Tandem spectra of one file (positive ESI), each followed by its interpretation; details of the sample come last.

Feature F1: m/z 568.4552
368.351 100 C23H46NO2+
311.293 49 C20H39O2+
568.455 45 C33H62NO6+ (precursor)
123.116 40 C9H15+
102.091 34 C5H12NO+
81.070 15 C6H9+
369.354 13
84.081 7 C5H10N+
62.060 5 C2H8NO+
312.297 5
394.366 4 C25H48NO2+
95.085 3
184.169 3
57.070 3
Call: C33H62NO6+; most likely C33H61NO6 as [M+H]+. No structure assigned. Likely class: Fatty Acyls. Estimated probability 0.97. Observed at 8.3 min.
Candidates for C33H61NO6 [M+H]+, with the chance of each: CCCCCCCCCCCCCCCCCC(=O)OCCN1C(C)(C)CC(OC(=O)CCC(=O)O)CC1(C)C (in silico): 0.22; something else: 0.78

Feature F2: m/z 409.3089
409.309 100 C28H41O2+ (precursor)
229.158 28 C16H21O+
69.070 27 C5H9+
83.085 19 C6H11+
201.127 11 C14H17O+
391.298 8 C28H39O+ (loss of H2O)
161.132 7 C12H17+
95.085 7 C7H11+
171.116 7 C13H15+
81.070 7 C6H9+
267.173 7 C19H23O+
231.174 6 C16H23O+
266.166 6 C19H22O+•
107.085 6 C8H11+
Call: Composition C28H41O2+; not identified further. Estimated probability 0.94. Observed at 8.3 min.

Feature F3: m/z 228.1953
95.085 100 C7H11+
109.101 69 C8H13+
175.148 66 C13H19+ (loss of 2 H2O + NH3)
83.085 46 C6H11+
81.070 43 C6H9+
193.158 32 C13H21O+ (loss of H2O + NH3)
97.101 30 C7H13+
67.054 28 C5H7+
163.965 24
69.070 20 C5H9+
133.101 20 C10H13+ (loss of C3H13NO2)
186.980 17
55.054 16 C4H7+
119.085 15 C9H11+
Call: Composition C13H26NO2+; not identified further. Likely class: Fatty Acyls. Estimated probability 1.00. Observed at 8.4 min.

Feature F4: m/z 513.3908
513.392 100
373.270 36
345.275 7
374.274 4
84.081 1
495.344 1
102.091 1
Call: Not annotated. Observed at 8.4 min.

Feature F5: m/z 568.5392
170.153 100 C10H20NO+
568.539 75 C34H70N3O3+ (precursor)
184.169 10 C11H22NO+
368.351 6 C23H46NO2+
382.367 5 C24H48NO2+
171.157 5
113.096 4 C7H13O+
551.514 3
72.081 2
311.293 2
123.116 2
550.530 2
Call: Formula C34H69N3O3 ([M+H]+), rings plus double bonds: 2. No structure assigned. Observed at 8.4 min.

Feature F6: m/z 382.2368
382.236 100 C24H32NO3+ (precursor)
178.086 79 C10H12NO2+
314.174 17 C19H24NO3+ (loss of C5H8)
81.070 14 C6H9+
239.179 13 C18H23+
338.211 11 C22H28NO2+ (loss of C2H4O)
201.163 10 C15H21+
296.164 9 C19H22NO2+ (loss of C5H10O)
302.174 9 C18H24NO3+ (loss of C6H8)
364.226 9 C24H30NO2+ (loss of H2O)
177.163 9 C13H21+
95.085 9 C7H11+
138.055 8 C7H8NO2+
270.148 7 C17H20NO2+
Call: Composition C24H32NO3+; not identified further. Estimated probability 0.99. Observed at 8.4 min.
Candidates for C24H33NO4 [M+H-H2O]+, with the chance of each: CC=CC=CC1C=CC2CC(C)CCC2C1(C)C(=O)c1c(O)[nH]c(C(C)O)c1O: 0.11; something else: 0.89

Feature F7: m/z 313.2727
313.273 100 C19H37O3+ (precursor)
57.070 63 C4H9+
71.085 48 C5H11+
95.085 31 C7H11+
85.101 30 C6H13+
83.085 21 C6H11+
81.070 20 C6H9+
57.034 18 C3H5O+
109.101 17 C8H13+
69.070 15 C5H9+
91.054 13 C7H7+
67.054 12 C5H7+
97.101 10 C7H13+
123.117 8 C9H15+
Call: Composition C19H37O3+; not identified further. Likely class: Glycerolipids. Estimated probability 1.00. Observed at 8.4 min.

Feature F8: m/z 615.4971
615.500 100 C39H67O5+ (precursor)
81.070 63 C6H9+
95.085 61 C7H11+
67.054 43 C5H7+
109.101 33 C8H13+
121.101 28
93.070 27 C7H9+
107.085 25 C8H11+
69.070 25 C5H9+
135.117 22 C10H15+
337.273 21 C21H37O3+
83.085 20 C6H11+
123.117 19 C9H15+
133.101 19 C10H13+
Call: Composition C39H67O5+; not identified further. Estimated probability 0.99. Observed at 8.4 min.

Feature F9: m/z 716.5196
306.278 100 C20H36NO+
575.502 29 C37H67O4+
313.273 18 C19H37O3+
282.278 17 C18H36NO+
307.282 12
95.085 11 C7H11+
81.070 11 C6H9+
57.070 8 C4H9+
576.505 8
67.054 8 C5H7+
71.085 7 C5H11+
109.101 6 C8H13+
83.085 5 C6H11+
85.101 4 C6H13+
Call: Lipid PE 34:2 (C39H74NO8P, [M+H]+); chains and positions are not fixed. Estimated probability 0.96. Observed at 8.4 min.

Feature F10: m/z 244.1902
163.148 100 C12H19+ (loss of CH7NO3)
83.085 82 C6H11+
181.158 80 C12H21O+ (loss of CH5NO2)
97.101 77 C7H13+
81.070 61 C6H9+
121.101 39
69.070 38 C5H9+
95.085 37 C7H11+
107.085 34 C8H11+
55.054 26 C4H7+
226.180 20 C13H24NO2+ (loss of H2O)
111.080 18 C7H11O+
67.054 18 C5H7+
93.070 15 C7H9+
Call: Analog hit: Brassylic acid | O=C(O)CCCCCCCCCCCC(=O)O | [M+H]+ | delta -0.9840 | +HN -O. 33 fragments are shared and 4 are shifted. Likely C13H25NO3, observed as [M+H]+. Probably O replaced by NH (such as acid to amide); the site is not known. Treat the relationship as a lead only. Observed at 8.4 min.

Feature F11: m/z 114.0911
114.091 100 C6H12NO+ (precursor)
69.033 14 C4H5O+ (loss of C2H7N)
69.070 7 C5H9+ (loss of CH3NO)
72.081 5 C4H10N+ (loss of C2H2O)
96.081 5 C6H10N+ (loss of H2O)
79.054 4 C6H7+ (loss of H2O + NH3)
97.065 3 C6H9O+ (loss of NH3)
67.054 2 C5H7+ (loss of CH5NO)
70.037 2
95.049 2
71.049 1 C4H7O+ (loss of C2H5N)
70.065 1 C4H8N+ (loss of C2H4O)
68.049 1 C4H6N+ (loss of C2H6O)
67.029 1
Call: Composition C6H12NO+; not identified further. Estimated probability 1.00. Observed at 8.5 min.

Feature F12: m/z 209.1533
81.070 100 C6H9+
154.049 100
95.085 98 C7H11+
173.132 83 C13H17+ (loss of 2 H2O)
209.153 70 C13H21O2+ (precursor)
107.085 54 C8H11+
67.054 44 C5H7+
191.143 42 C13H19O+ (loss of H2O)
93.070 40 C7H9+
131.085 38 C10H11+ (loss of C3H10O2)
149.132 29 C11H17+ (loss of C2H4O2)
114.091 22
109.101 21 C8H13+
59.037 21
Call: Composition C13H21O2+; not identified further. Estimated probability 0.99. Observed at 8.5 min.

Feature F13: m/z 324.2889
62.060 100 C2H8NO+
284.294 15
324.289 14 C20H38NO2+ (precursor)
81.070 12 C6H9+
95.085 10 C7H11+
67.054 8 C5H7+
109.101 7 C8H13+
69.070 5 C5H9+
278.851 5
83.085 5 C6H11+
306.278 4 C20H36NO+ (loss of H2O)
97.101 3
123.117 3
307.261 3
Call: Lipid NAE 18:2 (C20H37NO2, [M+H]+); chains and positions are not fixed. Estimated probability 0.97. Observed at 8.5 min.

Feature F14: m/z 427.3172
69.070 100 C5H9+
83.085 31 C6H11+
95.085 23 C7H11+
81.070 20 C6H9+
57.070 18 C4H9+
107.085 18 C8H11+
109.101 17 C8H13+
267.173 16 C19H23O+
121.101 15
191.106 14 C12H15O2+
135.116 12 C10H15+
161.132 12 C12H17+
214.107 12
147.117 12 C11H15+
Call: Composition C28H43O3+; not identified further. Likely class: Steroids and steroid derivatives. Estimated probability 1.00. Observed at 8.5 min.

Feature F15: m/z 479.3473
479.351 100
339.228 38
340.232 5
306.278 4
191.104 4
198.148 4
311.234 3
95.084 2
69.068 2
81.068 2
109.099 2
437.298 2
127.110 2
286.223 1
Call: No annotation. Observed at 8.5 min.

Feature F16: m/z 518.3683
241.070 100 C11H13O6+
195.065 64 C10H11O4+
169.049 52 C8H9O4+
297.133 40
197.080 40 C10H13O4+
223.060 38 C11H11O5+
151.075 34 C9H11O2+
213.075 27 C10H13O5+
167.070 18 C9H11O3+
149.059 18 C9H9O2+
120.080 18
169.085 16 C9H13O3+
251.127 14 C14H19O4+
427.267 14
Call: C27H52NO8+; most likely C27H48O8 as [M+NH4]+. No structure assigned. Estimated probability 0.95. Observed at 8.6 min.

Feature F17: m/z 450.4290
368.351 100 C23H46NO2+ (loss of C6H10)
311.293 36 C20H39O2+
102.091 30 C5H12NO+
369.354 15
450.429 9 C29H56NO2+ (precursor)
84.081 5 C5H10N+
312.297 5
Call: Composition C29H56NO2+; not identified further. Estimated probability 0.97. Observed at 8.6 min.

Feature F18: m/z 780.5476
146.981 100 C2H5NaO4P+
86.096 47 C5H12N+
184.073 46
597.483 30
780.548 20 C42H80NNaO8P+ (precursor)
721.475 19 C39H71NaO8P+ (loss of C3H9N)
575.501 9
95.085 9 C7H11+
81.070 9 C6H9+
598.487 7
67.054 7 C5H7+
57.070 5 C4H9+
71.085 5 C5H11+
109.101 5 C8H13+
Call: C42H80NNaO8P+; most likely C42H80NO8P as [M+Na]+. No structure assigned. Likely class: Glycerophospholipids. Estimated probability 0.97. Observed at 8.7 min.

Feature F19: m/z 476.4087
123.116 100 C9H15+
95.085 97 C7H11+
109.101 92 C8H13+
121.101 81
191.179 77 C14H23+
135.117 75 C10H15+
107.085 72 C8H11+
81.070 61 C6H9+
133.101 55 C10H13+
149.132 46 C11H17+
69.070 42 C5H9+
283.241 40
309.278 39 C20H37O2+
93.070 39 C7H9+
Call: C30H54NO3+; most likely C30H50O3 as [M+NH4]+. No structure assigned. Likely class: Prenol lipids. Estimated probability 0.93. Observed at 8.7 min.

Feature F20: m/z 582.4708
184.169 100 C11H22NO+
368.351 86 C23H46NO2+
311.293 42 C20H39O2+
102.091 33 C5H12NO+
123.116 33 C9H15+
582.469 29 C34H64NO6+ (precursor)
81.070 13 C6H9+
369.354 11
115.039 8 C5H7O3+
84.081 6 C5H10N+
127.111 5 C8H15O+
382.367 5 C24H48NO2+
312.297 5
394.366 4 C25H48NO2+
Call: Composition C34H64NO6+; not identified further. Estimated probability 0.93. Observed at 8.7 min.

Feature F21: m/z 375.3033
375.303 100 C28H39+ (precursor)
69.070 45 C5H9+
249.163 34 C19H21+
250.170 22 C19H22+•
251.178 21 C19H23+
83.085 11 C6H11+
157.101 11 C12H13+
223.147 10 C17H19+
235.147 9 C18H19+
209.132 9 C16H17+
57.070 7 C4H9+
195.116 6 C15H15+
211.147 5 C16H19+
95.085 4 C7H11+
Call: Composition C28H39+; not identified further. Estimated probability 1.00. Observed at 8.7 min.

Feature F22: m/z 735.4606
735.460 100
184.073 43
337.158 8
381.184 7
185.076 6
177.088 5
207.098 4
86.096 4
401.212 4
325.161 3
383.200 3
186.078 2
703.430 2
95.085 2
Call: Unknown. Observed at 8.8 min.

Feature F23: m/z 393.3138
393.313 100 C28H41O+ (precursor)
69.070 92 C5H9+
375.303 46 C28H39+ (loss of H2O)
149.023 37
83.085 32 C6H11+
182.117 32
249.163 30 C19H21+
268.181 29 C19H24O+•
57.070 26 C4H9+
150.026 26
251.179 20 C19H23+
157.101 19 C12H13+
81.070 17 C6H9+
267.173 17 C19H23O+
Call: Composition C28H41O+; not identified further. Likely class: Steroids and steroid derivatives. Estimated probability 0.96. Observed at 8.8 min.

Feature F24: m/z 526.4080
229.143 100 C12H21O4+
337.273 84 C21H37O3+
109.101 82 C8H13+
133.101 69 C10H13+
67.054 49 C5H7+
491.372 46 C30H51O5+ (loss of H2O + NH3)
270.278 37 C17H36NO+
283.262 37 C18H35O2+
173.117 35 C9H17O3+
81.070 27 C6H9+
95.085 26 C7H11+
83.085 13 C6H11+
69.070 12 C5H9+
155.106 12 C9H15O2+
Call: Composition C30H56NO6+; not identified further. Estimated probability 0.99. Observed at 8.8 min.

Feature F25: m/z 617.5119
617.507 100 C39H69O5+ (precursor)
95.085 79 C7H11+
81.070 78 C6H9+
67.054 50 C5H7+
339.288 46 C21H39O3+
261.221 41 C18H29O+
121.101 39
109.101 38 C8H13+
135.116 34 C10H15+
93.070 33 C7H9+
69.070 32 C5H9+
335.257 32 C21H35O3+
83.085 29 C6H11+
107.085 28 C8H11+
Call: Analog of DG 36:6; mass difference +4.0313, +H4. 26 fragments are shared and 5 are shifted. Likely C39H68O5, observed as [M+H]+. The formula is firmer than the structure. Observed at 8.9 min.

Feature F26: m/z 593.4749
81.070 100 C6H9+
279.231 98 C18H31O2+
95.085 89 C7H11+
67.054 69 C5H7+
109.101 58 C8H13+
123.116 41 C9H15+
137.132 21 C10H17+
113.096 20 C7H13O+
99.080 16 C6H11O+
69.070 15 C5H9+
121.101 14
147.116 13 C11H15+
261.220 13 C18H29O+
83.085 12 C6H11+
Call: Composition C36H65O6+; not identified further. Estimated probability 0.99. Observed at 8.9 min.

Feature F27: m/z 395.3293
69.070 100 C5H9+
83.085 31 C6H11+
395.329 27 C28H43O+ (precursor)
57.070 19 C4H9+
125.132 17 C9H17+
377.319 14 C28H41+ (loss of H2O)
251.179 12 C19H23+
293.225 9 C22H29+
211.148 9 C16H19+
311.236 9 C22H31O+ (loss of C6H12)
253.194 8 C19H25+
199.148 8 C15H19+
81.070 7 C6H9+
269.189 7 C19H25O+
Call: C28H43O+; most likely C28H42O as [M+H]+. No structure assigned. Estimated probability 0.77. Observed at 9.0 min.
Candidates, with the chance of each: CC(C)C(C)C=CC(C)C1CC=C2C3=C(CCC21C)C1(C)CCC(O)CC1=CC3 as [M+H]+: 0.34; Cerevisterol, CC(C)C(C)C=CC(C)C1CCC2C3=CC(O)C4(O)CC(O)CCC4(C)C3CCC21C as [M+H-2H2O]+: 0.14; something else: 0.52

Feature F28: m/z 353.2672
261.221 100 C18H29O+ (loss of C3H8O3)
81.070 87 C6H9+
95.085 76 C7H11+
67.054 60 C5H7+
109.101 47 C8H13+
121.101 44
135.116 42 C10H15+
107.085 38 C8H11+
93.070 38 C7H9+
243.210 37 C18H27+
123.116 32 C9H15+
149.132 31 C11H17+
173.132 25 C13H17+
131.085 22 C10H11+
Call: Composition C21H37O4+; not identified further. Likely class: Fatty Acyls. Estimated probability 1.00. Observed at 9.0 min.

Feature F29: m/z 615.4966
81.070 100 C6H9+
95.085 85 C7H11+
67.054 78 C5H7+
109.101 42 C8H13+
93.070 40 C7H9+
335.257 38 C21H35O3+
121.101 33
107.085 29 C8H11+
135.117 24 C10H15+
123.116 24 C9H15+
261.221 24 C18H29O+
79.054 23 C6H7+
69.070 22 C5H9+
337.271 21
Call: Composition C39H67O5+; not identified further. Likely class: Glycerolipids. Estimated probability 0.99. Observed at 9.0 min.

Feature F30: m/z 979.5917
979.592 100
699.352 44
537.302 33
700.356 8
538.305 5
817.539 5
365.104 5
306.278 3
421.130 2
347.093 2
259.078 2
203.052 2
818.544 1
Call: Unassigned. Observed at 9.0 min.

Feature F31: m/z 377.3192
69.070 100 C5H9+
377.319 87 C28H41+ (precursor)
157.101 34 C12H13+
83.085 29 C6H11+
57.070 26 C4H9+
81.070 23 C6H9+
159.116 22 C12H15+
251.179 16 C19H23+
109.101 12 C8H13+
95.085 11 C7H11+
211.147 10 C16H19+
183.116 10 C14H15+
293.225 10 C22H29+ (loss of C6H12)
125.132 10 C9H17+
Call: Composition C28H41+; not identified further. Likely class: Steroids and steroid derivatives. Estimated probability 1.00. Observed at 9.0 min.

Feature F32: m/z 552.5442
170.153 100 C10H20NO+
552.545 74 C34H70N3O2+ (precursor)
184.169 10 C11H22NO+
366.372 7 C24H48NO+
337.273 5
135.117 5 C10H15+
255.159 4
171.157 4
517.387 4
113.096 4
95.085 4
67.054 3
72.081 3
81.070 3
Call: C34H70N3O2+; most likely C34H69N3O2 as [M+H]+. No structure assigned. Likely class: Fatty Acyls. Estimated probability 0.79. Observed at 9.0 min.
Candidates for C34H69N3O2 [M+H]+, with the chance of each: CCCCCCCCCCCCCCCCCCCC(=O)NCCCCNCCCNC(=O)CCCCCC (in silico): 0.12; something else: 0.88

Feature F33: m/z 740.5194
306.278 100 C20H36NO+
599.502 33 C39H67O4+
337.273 32 C21H37O3+
81.070 22 C6H9+
95.085 19 C7H11+
67.054 17 C5H7+
307.281 11
109.101 9 C8H13+
69.070 8 C5H9+
600.505 7
93.070 7 C7H9+
83.085 6 C6H11+
123.116 6 C9H15+
121.101 5
Call: phosphatidylethanolamine; PE 36:4; C41H74NO8P; [M+H]+. Observed at 9.0 min.

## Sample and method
Organism or sample type: Alternaria
Instrument: Q Exactive
Extract: ethyl acetate
Material: fungal culture extract
Time: 3 weeks
Method: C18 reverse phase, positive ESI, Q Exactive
Project: Chemical and Genetic Fungal Diversity
